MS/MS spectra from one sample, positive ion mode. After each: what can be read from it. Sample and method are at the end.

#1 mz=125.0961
53.0025,2;55.0181,3;55.0545,10 "C4H7+ loss of C4H6O";57.0337,2;65.0386,4 "C5H5+ loss of C3H8O";67.0541,2;69.0335,10 "C4H5O+ loss of C4H8";69.0698,4 "C5H9+ loss of C3H4O";79.0542,20 "C6H7+ loss of C2H6O";80.0494,6;80.0572,2;81.0335,2;81.0698,19 "C6H9+ loss of C2H4O";82.0650,2;82.0731,1;83.0490,55 "C5H7O+ loss of C3H6";83.0854,5 "C6H11+ loss of C2H2O";84.0443,4;84.0517,2;84.9596,8;91.0541,5 "C7H7+ loss of CH6O";93.0333,2;95.0854,2;97.0283,5;97.0647,15 "C6H9O+ loss of C2H4";97.1010,4 "C7H13+ loss of CO";98.0600,3;102.9701,2;105.0698,5;107.0489,2;107.0854,77 "C8H11+ loss of H2O";108.0443,4;108.0889,5;109.0647,4 "C7H9O+ loss of CH4";111.0439,12;125.0960,100 "C8H13O+ (precursor)"
Interpretation: Composition C8H13O+; not identified further. Class: Organooxygen compounds. (p = 1.00). It comes off at 2.5 min.

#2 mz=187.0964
67.0543,3;79.0542,9 "C6H7+";81.0698,23 "C6H9+";85.0647,2;88.0214,1;95.0854,30 "C7H11+ loss of C2H4O4";96.0887,1;97.0647,1;99.0803,1;101.0232,2;105.0698,9 "C8H9+ loss of CH6O4";107.0854,1;109.1012,1;123.0803,100 "C8H11O+ loss of CH2O2 + H2O";124.0836,5;126.0912,1;127.0752,1;133.0647,1;133.1011,1;141.0909,21 "C8H13O2+ loss of CH2O2";142.0947,1;151.0751,25 "C9H11O2+ loss of 2 H2O";152.0787,2;169.0857,12 "C9H13O3+ loss of H2O";187.0966,15 "C9H15O4+ (precursor)"
Interpretation: C9H15O4+; most likely C9H14O4 as [M+H]+. No structure assigned. (p = 0.82). It comes off at 2.5 min.

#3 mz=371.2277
70.0651,4;73.0284,2;73.0646,1;86.0963,1;87.0440,5 "C4H7O2+";89.0596,100 "C4H9O2+ (*CCOCCO)";90.0629,2;97.0395,1;99.0441,1;103.0390,4 "C4H7O3+";107.0701,3;109.0649,1;112.0868,2;123.0805,1;130.0862,2;131.0700,2;133.0858,57 "C6H13O3+ (*CCOCCOCCO)";134.0889,2;155.0928,2;172.1203,1;177.1121,15 "C8H17O4+ (*CCOCCOCCOCCO)";221.1382,2;239.1489,2;283.1751,2;311.1591,2;327.2011,7 "C14H31O8+ loss of C2H4O";353.1685,1;371.2249,6 "C16H35O9+ (precursor)"
Interpretation: Octaethylene glycol, OCCOCCOCCOCCOCCOCCOCCOCCO; C16H34O9, [M+H]+. No standard was run. (p = 0.91). It comes off at 2.5 min.
Structure candidates for C16H34O9 [M+H]+, most likely first: Octaethylene glycol, OCCOCCOCCOCCOCCOCCOCCOCCO 0.91 | none of these 0.09

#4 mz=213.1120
79.0542,21 "C6H7+";81.0698,26 "C6H9+";83.0854,39 "C6H11+";85.0647,37 "C5H9O+";88.0756,28;93.0698,50 "C7H9+";94.0651,39;95.0490,27 "C6H7O+";95.0854,30 "C7H11+";97.0647,22 "C6H9O+";99.0440,25 "C5H7O2+";107.0854,44 "C8H11+";109.0647,31 "C7H9O+";111.0804,36 "C7H11O+";119.0603,42;121.1010,19 "C9H13+ loss of C2H4O4";123.0803,22 "C8H11O+ loss of C3H6O3";125.0596,23 "C7H9O2+ loss of C4H8O2";125.0959,23 "C8H13O+ loss of C3H4O3";135.0803,57 "C9H11O+ loss of C2H6O3";137.0959,26 "C9H13O+ loss of C2H4O3";149.0959,45 "C10H13O+ loss of CH2O2 + H2O";149.9403,28;152.1067,66;153.0908,100 "C9H13O2+ loss of C2H4O2";167.0701,35 "C9H11O3+ loss of C2H6O";167.1064,52 "C10H15O2+ loss of CH2O2";168.1015,68;169.0856,59 "C9H13O3+ loss of C2H4O";170.1170,24;175.0965,23 "C8H15O4+ loss of C3H2";177.0906,49 "C11H13O2+ loss of 2 H2O";195.1007,47 "C11H15O3+ loss of H2O";195.1363,21;196.0954,20;213.1115,98 "C11H17O4+ (precursor)"
Interpretation: Composition C11H17O4+; not identified further. (p = 0.93). It comes off at 2.5 min.

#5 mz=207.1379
67.0543,6 "C5H7+";81.0699,6 "C6H9+";84.9596,29;85.0647,10 "C5H9O+";93.0698,7 "C7H9+";95.0491,6 "C6H7O+";95.0854,54 "C7H11+";99.0440,7 "C5H7O2+";102.9702,8;105.0698,9 "C8H9+";107.0854,18 "C8H11+";109.0647,8 "C7H9O+ loss of C6H10O";113.0596,6 "C6H9O2+ loss of C7H10";119.0855,15 "C9H11+ loss of C4H8O2";121.1011,12 "C9H13+ loss of C4H6O2";123.0803,40 "C8H11O+ loss of C5H8O";123.1167,5 "C9H15+ loss of C4H4O2";125.9860,6;131.0854,6 "C10H11+ loss of C3H8O2";133.1011,7 "C10H13+ loss of C3H6O2";135.1167,6 "C10H15+ loss of C3H4O2";137.0960,7 "C9H13O+ loss of C4H6O";143.9967,21;147.0803,11 "C10H11O+ loss of C3H8O";147.1167,16 "C11H15+ loss of C2H4O2";149.0959,100 "C10H13O+ loss of C3H6O";150.0993,6;161.0959,11 "C11H13O+ loss of C2H6O";161.1323,18 "C12H17+ loss of CH2O2";165.0907,7 "C10H13O2+ loss of C3H6";165.1272,14 "C11H17O+ loss of C2H2O";171.1166,6 "C13H15+ loss of 2 H2O";184.9692,16;189.0907,5;189.1272,26 "C13H17O+ loss of H2O";207.1378,81 "C13H19O2+ (precursor)"
Interpretation: Composition C13H19O2+; not identified further. (p = 1.00). It comes off at 2.6 min.

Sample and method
Source given for the study: built environment
Acquired on: Q Exactive
Setting: office building
Surface location: stair_handrail
Extract: 50% ethanol
Method: C18 positive ESI Q Exactive Plus
Material: metal surface swab
Dataset: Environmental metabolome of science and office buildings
